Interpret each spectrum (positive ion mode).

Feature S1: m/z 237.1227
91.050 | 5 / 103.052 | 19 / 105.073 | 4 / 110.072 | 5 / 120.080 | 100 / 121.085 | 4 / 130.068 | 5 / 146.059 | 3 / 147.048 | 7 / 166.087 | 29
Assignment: Likely formula C12H16N2O3 ([M+H]+, ion C12H17N2O3+). Likely class: Carboxylic acids and derivatives. Confidence 0.98. Eluted at 59 s.
Chance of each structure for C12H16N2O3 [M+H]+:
  beta-Ala-Phe, NCCC(=O)NC(Cc1ccccc1)C(=O)O 0.40
  Ala-phe, CC(N)C(=O)NC(Cc1ccccc1)C(=O)O 0.08
  something else 0.52
Peak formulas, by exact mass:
  120.080 = C8H10N+
  91.050 = C2H7N2O2+

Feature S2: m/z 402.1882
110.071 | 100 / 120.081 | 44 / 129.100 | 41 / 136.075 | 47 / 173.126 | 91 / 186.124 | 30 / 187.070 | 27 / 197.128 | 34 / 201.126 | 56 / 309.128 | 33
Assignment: Unassigned. Eluted at 86 s.

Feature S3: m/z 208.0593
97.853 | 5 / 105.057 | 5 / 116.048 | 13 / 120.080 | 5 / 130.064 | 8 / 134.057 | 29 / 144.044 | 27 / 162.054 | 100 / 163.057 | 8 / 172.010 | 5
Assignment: Likely formula C10H9NO4 ([M+H]+, ion C10H10NO4+). Likely class: Indoles and derivatives. Confidence 0.92. Eluted at 107 s.
Chance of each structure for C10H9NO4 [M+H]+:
  2-(7-hydroxy-2-oxo-1,3-dihydroindol-3-yl)acetic acid, O=C(O)CC1C(=O)Nc2c(O)cccc21 0.14
  2-(6-hydroxy-2-oxo-1,3-dihydroindol-3-yl)acetic acid, O=C(O)CC1C(=O)Nc2cc(O)ccc21 0.05
  2-(5-hydroxy-2-oxo-1,3-dihydroindol-3-yl)acetic acid, O=C(O)CC1C(=O)Nc2ccc(O)cc21 (in silico) 0.03
  something else 0.78
Peak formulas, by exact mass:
  162.054 = C9H8NO2+ (CH2O2 lost)
  144.044 = C9H6NO+ (CH2O2 + H2O lost)
  130.064 = C9H8N+ (CH2O4 lost)
  120.080 = C8H10N+ (C2O4 lost)
  116.048 = C8H6N+ (C2H4O4 lost)

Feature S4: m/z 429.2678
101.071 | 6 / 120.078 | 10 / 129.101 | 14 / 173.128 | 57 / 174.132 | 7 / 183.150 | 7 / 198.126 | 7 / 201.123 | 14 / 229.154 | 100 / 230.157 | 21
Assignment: Likely formula C20H36N4O6 ([M+H]+, ion C20H37N4O6+). Confidence 0.93. Eluted at 190 s.
Chance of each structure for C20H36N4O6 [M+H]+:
  CCC(C)C(NC(=O)C1CCCN1C(=O)C(NC(=O)C(N)C(C)O)C(C)C)C(=O)O (in silico) 0.07
  CC(C)CC(NC(=O)C1CCCN1C(=O)C(NC(=O)C(N)C(C)O)C(C)C)C(=O)O (in silico) 0.06
  something else 0.87
Peak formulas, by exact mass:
  229.154 = C11H21N2O3+
  201.123 = C9H17N2O3+
  198.126 = C14H16N+
  173.128 = C8H17N2O2+
  101.071 = C4H9N2O+

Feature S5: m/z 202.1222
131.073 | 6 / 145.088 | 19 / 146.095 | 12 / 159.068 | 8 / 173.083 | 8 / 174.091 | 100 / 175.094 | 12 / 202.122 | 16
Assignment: Likely formula C13H15NO ([M+H]+, ion C13H16NO+). Likely class: Quinolines and derivatives. Confidence 0.92. Eluted at 219 s.
Chance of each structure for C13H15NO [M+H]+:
  6-ethoxy-2,4-dimethylquinoline, CCOc1ccc2nc(C)cc(C)c2c1 0.53
  something else 0.47
Peak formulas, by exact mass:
  202.122 = precursor
  174.091 = C11H12NO+ (C2H4 lost)
  146.095 = C10H12N+ (C3H4O lost)
  145.088 = C10H11N+•

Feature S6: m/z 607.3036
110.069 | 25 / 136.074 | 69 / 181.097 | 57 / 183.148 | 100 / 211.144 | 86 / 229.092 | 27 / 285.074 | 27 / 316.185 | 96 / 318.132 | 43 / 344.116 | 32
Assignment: Likely formula C28H42N6O9 ([M+H]+, ion C28H43N6O9+). Confidence 0.93. Eluted at 155 s.
Chance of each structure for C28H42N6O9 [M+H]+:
  CC(C)CC(NC(=O)C1CCCN1C(=O)C(CCC(N)=O)NC(=O)C(N)Cc1ccc(O)cc1)C(=O)NC(CO)C(=O)O (in silico) 0.08
  CCC(C)C(NC(=O)C1CCCN1C(=O)C(CCC(N)=O)NC(=O)C(N)Cc1ccc(O)cc1)C(=O)NC(CO)C(=O)O (in silico) 0.05
  something else 0.87
Peak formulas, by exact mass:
  316.185 = C14H26N3O5+
  211.144 = C11H19N2O2+
  183.148 = C10H19N2O+
  181.097 = C9H13N2O2+
  136.074 = C6H8N4+•

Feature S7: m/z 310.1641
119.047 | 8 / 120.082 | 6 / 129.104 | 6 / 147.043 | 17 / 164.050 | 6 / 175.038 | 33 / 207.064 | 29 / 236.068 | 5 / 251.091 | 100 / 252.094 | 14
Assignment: C16H24NO5, seen as [M]+; assigned to Sinapine, COc1cc(C=CC(=O)OCC[N+](C)(C)C)cc(OC)c1O. Confidence 0.95. Eluted at 165 s.
Chance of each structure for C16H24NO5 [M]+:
  Sinapine, COc1cc(C=CC(=O)OCC[N+](C)(C)C)cc(OC)c1O 0.95
  something else 0.05
Peak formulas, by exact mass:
  251.091 = C13H15O5+ (C3H9N lost)
  207.064 = C11H11O4+
  147.043 = C9H7O2+ coumaroyl acylium

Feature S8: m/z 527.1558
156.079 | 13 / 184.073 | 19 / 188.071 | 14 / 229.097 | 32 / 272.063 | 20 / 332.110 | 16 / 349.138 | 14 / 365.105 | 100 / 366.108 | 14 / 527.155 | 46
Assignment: The ion is C18H32NaO16+. Likely class: Organooxygen compounds. Confidence 0.97. Eluted at 51 s.
Peak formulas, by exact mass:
  527.155 = precursor
  184.073 = C9H12O4+•

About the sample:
Mass spectrometer: maXis
Preparation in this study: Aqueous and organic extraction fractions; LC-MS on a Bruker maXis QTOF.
Run type: pooled QC
Title: Mouse dataset
